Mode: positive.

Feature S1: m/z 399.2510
55.055:350 [C4H7+] 57.070:813 [C4H9+] 58.074:39 59.050:76 [C3H7O+] 83.086:334 [C6H11+] 84.089:26 98.984:171 [H4O4P+] 101.096:368 [C6H13O+] 102.100:22 125.000:63 [C2H6O4P+] 128.954:22 143.011:192 [C2H8O5P+] 199.074:999 [C6H16O5P+] 200.077:59 243.099:28 299.162:365 [C12H28O6P+] 300.165:39 399.250:52 [C18H40O7P+ precursor].
Tri(butoxyethyl)phosphate, CCCCOCCOP(=O)(OCCOCCCC)OCCOCCCC; C18H39O7P, [M+H]+. No standard was run. Likely class: Organic phosphoric acids and derivatives. Retention time: 331 s.
Chance of each structure for C18H39O7P [M+H]+: Tri(butoxyethyl)phosphate, CCCCOCCOP(=O)(OCCOCCCC)OCCOCCCC: 0.97 | other: 0.03

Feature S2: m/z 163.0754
59.061:66 60.081:49 72.937:66 82.014:61 83.061:124 91.890:85 96.045:37 100.024:163 105.034:999 [C7H5O+ (C3H6O lost)] 106.037:71 107.061:133 111.044:42 [C6H7O2+ (C4H4 lost)] 113.964:149 116.952:66 118.967:40 119.975:87 124.087:108 128.071:41 131.974:41 140.030:41 140.973:47 142.026:61 146.081:93 147.081:37 148.087:156 163.076:295 [C10H11O2+ precursor].
The ion is C10H11O2+. Possibly formed in the source. Retention time: 334 s.

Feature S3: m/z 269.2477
55.055:122 [C4H7+] 57.070:99 [C4H9+] 67.055:76 [C5H7+] 69.070:783 [C5H9+] 71.086:78 [C5H11+] 81.070:398 [C6H9+] 83.086:370 [C6H11+] 85.065:135 [C5H9O+] 93.070:68 [C7H9+] 95.086:491 [C7H11+] 97.101:232 [C7H13+] 107.086:220 [C8H11+] 109.101:999 [C8H13+] 110.105:96 111.117:186 [C8H15+] 121.101:224 [C9H13+] 123.117:770 [C9H15+] 127.112:235 [C8H15O+] 135.003:101 135.117:212 [C10H15+] 137.133:331 [C10H17+] 149.133:232 151.148:113 [C11H19+] 163.148:147 177.164:102 191.180:237 [C14H23+ (C3H10O2 lost)] 233.226:171 [C17H29+ (2 H2O lost)] 269.248:71 [C17H33O2+ precursor].
Ion C17H33O2+, likely [M+H]+ of C17H32O2; structure open. Retention time: 337 s.
Chance of each structure for C17H32O2 [M+H]+: CC(O)CC1C(C)(O)CCC2C(C)(C)CCCC21C: 0.16 | other: 0.84

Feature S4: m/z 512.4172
87.044:29 89.060:999 [C4H9O2+] 90.063:47 133.086:715 [C6H13O3+] 134.090:39 177.112:131 [C8H17O4+] 239.149:21 283.175:34 327.202:297 [C14H31O8+] 328.204:41.
Ion C26H58NO8+, likely [M+NH4]+ of C26H54O8; structure open. Likely class: Organooxygen compounds. Retention time: 350 s.
Chance of each structure for C26H54O8 [M+NH4]+: Dodecylheptaglycol, CCCCCCCCCCCCOCCOCCOCCOCCOCCOCCOCCO: 0.30 | CCCCCCCCCCC(C)OCCOCCOCCOCCOCCOCCOCCO (in silico): 0.05 | other: 0.65

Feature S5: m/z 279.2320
57.070:71 [C4H9+] 64.978:136 67.055:52 [C5H7+] 69.070:39 71.050:38 71.086:32 81.070:76 [C6H9+] 83.086:42 [C6H11+] 90.977:161 93.070:36 95.049:999 [C6H7O+] 95.086:122 [C7H11+] 96.053:35 97.065:32 97.101:50 [C7H13+] 99.044:62 [C5H7O2+] 105.070:30 107.086:41 [C8H11+] 109.102:50 [C8H13+] 121.102:52 [C9H13+] 123.117:29 133.102:33 149.024:377 150.027:35 204.045:39 219.058:30 221.190:133 [C15H25O+ (C3H6O lost)] 279.232:34 [C18H31O2+ precursor].
The ion is C18H31O2+. Retention time: 355 s.

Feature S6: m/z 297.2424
55.055:38 57.070:104 [C4H9+] 67.055:83 [C5H7+] 69.070:112 [C5H9+] 71.049:58 [C4H7O+] 71.086:76 [C5H11+] 81.070:174 [C6H9+] 83.086:182 [C6H11+] 85.065:47 [C5H9O+] 90.977:34 95.049:999 [C6H7O+] 95.086:222 [C7H11+] 96.053:64 97.101:156 [C7H13+] 99.080:42 [C6H11O+] 107.086:34 109.101:129 [C8H13+] 111.117:65 [C8H15+] 121.101:62 [C9H13+] 123.117:45 [C9H15+] 135.117:47 [C10H15+] 147.117:39 184.889:262 203.180:38 221.190:223 [C15H25O+ (C3H8O2 lost)] 222.194:36 279.232:98 [C18H31O2+ (H2O lost)] 297.240:311 [C18H33O3+ precursor].
The ion is C18H33O3+. Retention time: 356 s.

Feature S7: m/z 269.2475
55.055:158 [C4H7+] 57.070:87 [C4H9+] 60.048:52 67.055:162 [C5H7+] 69.070:299 [C5H9+] 71.050:60 [C4H7O+] 81.070:328 [C6H9+] 83.086:303 [C6H11+] 90.977:88 91.889:88 93.070:64 [C7H9+] 95.086:509 [C7H11+] 97.101:143 [C7H13+] 107.086:116 [C8H11+] 109.101:271 [C8H13+] 121.101:148 [C9H13+] 123.042:80 123.117:130 [C9H15+] 131.168:53 134.019:66 135.003:225 135.117:160 [C10H15+] 137.133:59 [C10H17+] 140.939:56 145.979:63 152.169:52 177.164:65 269.248:999 [C17H33O2+ precursor].
The ion is C17H33O2+. Retention time: 357 s.

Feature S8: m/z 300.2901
51.029:34 57.070:117 [C4H9+] 62.061:999 [C2H8NO+] 69.070:67 [C5H9+] 71.086:74 [C5H11+] 81.070:79 [C6H9+] 83.086:53 [C6H11+] 89.060:176 91.888:58 95.086:124 [C7H11+] 97.065:62 [C6H9O+] 99.044:56 [C5H7O2+] 109.101:106 [C8H13+] 121.101:52 [C9H13+] 123.117:72 [C9H15+] 133.086:50 133.101:42 [C10H13+] 164.920:55 185.890:69 193.912:44 202.953:49 237.104:45 242.009:46 248.121:51 255.113:70 279.976:53 283.264:149 [C18H35O2+ (NH3 lost)] 300.290:121 [C18H38NO2+ precursor].
NAE 16:0, C18H37NO2, [M+H]+; N-acylethanolamine by its class-specific fragments. Retention time: 368 s.

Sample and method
Organism: Homo sapiens
Instrument: Q Exactive
Study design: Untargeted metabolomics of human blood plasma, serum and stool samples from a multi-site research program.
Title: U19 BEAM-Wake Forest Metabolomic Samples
